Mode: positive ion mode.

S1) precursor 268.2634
268.2633(100) C17H34NO+ precursor, 83.0855(28) C6H11+, 251.2365(24) C17H31O+ (loss of NH3), 97.1005(22) C7H13+, 95.0851(21) C7H11+, 233.2263(17) C17H29+ (loss of H2O + NH3), 69.0694(12) C5H9+, 121.1008(11) C9H13+, 135.1166(7) C10H15+, 142.1223(6) C8H16NO+, 163.1480(5)
ID: Composition C17H34NO+; not identified further. Confidence 1.00. Retention 886 s.

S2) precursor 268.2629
268.2632(100) C17H34NO+ precursor, 251.2366(22) C17H31O+ (loss of NH3), 83.0853(18) C6H11+, 97.1008(15) C7H13+, 233.2263(15) C17H29+ (loss of H2O + NH3), 95.0854(12) C7H11+, 81.0695(9) C6H9+, 69.0696(9) C5H9+, 114.0911(8) C6H12NO+, 100.0755(8) C5H10NO+, 121.1009(7) C9H13+, 93.0696(7) C7H9+, 135.1167(7) C10H15+, 109.1009(7) C8H13+, 107.0853(6) C8H11+, 111.1166(6) C8H15+, 86.0599(6) C4H8NO+, 149.1322(5), 128.1069(5) C7H14NO+, 212.2010(4) C13H26NO+ (loss of C4H8), 198.1857(4) C12H24NO+ (loss of C5H10), 163.1476(4), 123.1168(4) C9H15+, 177.1635(4), 125.0959(4) C8H13O+, 142.1223(4) C8H16NO+, 137.1329(4) C10H17+, 184.1695(4) C11H22NO+ (loss of C6H12)
ID: Composition C17H34NO+; not identified further. Confidence 0.98. Retention 893 s.

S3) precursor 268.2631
268.2633(100) C17H34NO+ precursor, 251.2373(23) C17H31O+ (loss of NH3), 83.0853(22) C6H11+, 97.1009(20) C7H13+, 233.2257(17) C17H29+ (loss of H2O + NH3), 95.0855(13) C7H11+, 81.0696(11) C6H9+, 69.0695(11) C5H9+, 100.0752(9) C5H10NO+, 109.1010(9) C8H13+, 114.0911(8) C6H12NO+, 135.1169(7) C10H15+, 107.0855(6) C8H11+, 212.2014(6) C13H26NO+ (loss of C4H8), 149.1323(6), 86.0601(5) C4H8NO+, 163.1489(4), 177.1641(4), 184.1687(3) C11H22NO+ (loss of C6H12), 137.1326(3) C10H17+
ID: Likely formula C17H33NO ([M+H]+, ion C17H34NO+). Class: Fatty Acyls. Confidence 0.97. Retention 899 s.

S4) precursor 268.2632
268.2630(100) C17H34NO+ precursor, 251.2368(26) C17H31O+ (loss of NH3), 83.0852(20) C6H11+, 97.1008(18) C7H13+, 95.0852(13) C7H11+, 81.0697(11) C6H9+, 69.0694(10) C5H9+, 100.0762(10) C5H10NO+, 135.1167(9) C10H15+, 114.0909(8) C6H12NO+, 170.1545(5) C10H20NO+ (loss of C7H14), 149.1320(5), 198.1847(5) C12H24NO+ (loss of C5H10), 163.1481(5)
ID: Composition C17H34NO+; not identified further. Confidence 1.00. Retention 902 s.

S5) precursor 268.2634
268.2634(100) C17H34NO+ precursor, 97.1014(16) C7H13+, 83.0854(13) C6H11+, 95.0857(10) C7H11+, 114.0913(10) C6H12NO+, 69.0695(8) C5H9+, 109.1014(7) C8H13+, 135.1164(5) C10H15+, 149.1317(5), 177.1631(4), 212.2011(4) C13H26NO+ (loss of C4H8)
ID: Composition C17H34NO+; not identified further. Confidence 1.00. Retention 904 s.

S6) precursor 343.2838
251.2368(100) C17H31O+ (loss of C3H8O3), 325.2737(56) C20H37O3+ (loss of H2O), 233.2263(39) C17H29+, 95.0854(34) C7H11+, 121.1010(27) C9H13+, 81.0698(26) C6H9+, 83.0852(19) C6H11+, 97.1008(19) C7H13+, 135.1164(19) C10H15+, 109.1013(17) C8H13+, 149.1324(12) C11H17+, 137.1322(11) C10H17+, 123.1166(9) C9H15+, 163.1474(7) C12H19+, 177.1634(5) C13H21+
ID: [M+H]+ of MG 17:1, C20H38O4. Confidence 0.96. Retention 905 s.

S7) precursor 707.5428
365.2657(100) C20H38NaO4+, 115.0862(28), 705.6130(19), 70.0646(7)
ID: [2M+Na]+ of MG 17:1, C20H38O4. Another ion of the same compound would help confirm this. Confidence 0.91. Retention 907 s.

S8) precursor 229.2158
229.2158(100) C14H29O2+ precursor, 89.0594(31), 103.0751(30) C5H11O2+, 95.0852(12) C7H11+, 117.0911(11) C6H13O2+, 71.0853(10) C5H11+, 109.1009(7) C8H13+, 131.1066(6) C7H15O2+ (loss of C7H14), 159.1383(5) C9H19O2+ (loss of C5H10), 145.1226(5) C8H17O2+ (loss of C6H12)
ID: Likely formula C14H28O2 ([M+H]+, ion C14H29O2+). Class: Fatty Acyls. Confidence 0.94. Retention 913 s.
Candidates for C14H28O2 [M+H]+, with the chance of each: Ethyl dodecanoate, CCCCCCCCCCCC(=O)OCC, p=8%; Myristic acid, CCCCCCCCCCCCCC(=O)O, p=7%; not listed, p=85%

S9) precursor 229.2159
229.2158(100) C14H29O2+ precursor, 89.0595(30), 103.0751(28) C5H11O2+, 95.0854(12) C7H11+, 117.0904(12) C6H13O2+, 71.0851(10) C5H11+, 81.0696(7) C6H9+, 97.1014(7) C7H13+, 131.1064(6) C7H15O2+ (loss of C7H14), 109.1007(5) C8H13+, 145.1220(5) C8H17O2+ (loss of C6H12), 159.1376(4) C9H19O2+ (loss of C5H10), 191.1792(4), 125.0962(4) C8H13O+
ID: Likely formula C14H28O2 ([M+H]+, ion C14H29O2+). Confidence 0.96. Retention 915 s.
Candidates for C14H28O2 [M+H]+, with the chance of each: Ethyl dodecanoate, CCCCCCCCCCCC(=O)OCC, p=8%; Myristic acid, CCCCCCCCCCCCCC(=O)O, p=7%; not listed, p=85%

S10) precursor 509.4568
237.2210(100) C16H29O+, 255.2317(56) C16H31O2+, 219.2104(29) C16H27+, 256.2626(16), 83.0851(15) C6H11+, 97.1008(14) C7H13+, 95.0851(13) C7H11+, 135.1163(13) C10H15+, 149.1324(12) C11H17+, 121.1007(11) C9H13+, 109.1010(10) C8H13+, 163.1481(10) C12H19+, 139.1117(8) C9H15O+, 171.1373(7) C10H19O2+, 111.1166(6) C8H15+, 199.1694(6) C12H23O2+, 181.1593(5) C12H21O+
ID: Composition C32H61O4+; not identified further. Confidence 0.99. Retention 924 s.

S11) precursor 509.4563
237.2210(100) C16H29O+, 255.2318(68) C16H31O2+, 219.2107(30) C16H27+, 97.1009(16) C7H13+, 95.0851(16) C7H11+, 83.0853(15) C6H11+, 149.1321(15) C11H17+, 163.1477(14) C12H19+, 121.1009(13) C9H13+, 109.1010(12) C8H13+, 135.1167(12) C10H15+, 256.2632(11), 139.1115(9) C9H15O+, 473.4345(9) C32H57O2+ (loss of 2 H2O), 185.1537(7) C11H21O2+, 111.1163(7) C8H15+, 491.4460(6) C32H59O3+ (loss of H2O), 69.0696(5) C5H9+
ID: Composition C32H61O4+; not identified further. Confidence 0.99. Retention 926 s.

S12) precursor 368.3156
132.1015(100) C6H14NO2+, 86.0961(97) C5H12N+, 118.0861(25), 368.3149(21) C22H42NO3+ precursor, 72.0804(15), 322.3093(7) C21H40NO+ (loss of CH2O2), 95.0852(5) C7H11+, 81.0695(4) C6H9+
ID: [M+H]+ of C22H41NO3. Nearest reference: FA 16:1 amide of leucine; the fit is partial. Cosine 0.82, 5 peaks. Retention 938 s.

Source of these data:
Organism: Pleionea
Acquired on: impact II
Study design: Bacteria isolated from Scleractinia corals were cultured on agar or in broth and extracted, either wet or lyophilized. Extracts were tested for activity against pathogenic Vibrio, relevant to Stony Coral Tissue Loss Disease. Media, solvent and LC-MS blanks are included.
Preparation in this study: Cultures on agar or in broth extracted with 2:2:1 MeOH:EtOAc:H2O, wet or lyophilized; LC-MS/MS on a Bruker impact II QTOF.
Extract: Lyophilized
Medium: agar
Strain: Cn-H1-48
Project: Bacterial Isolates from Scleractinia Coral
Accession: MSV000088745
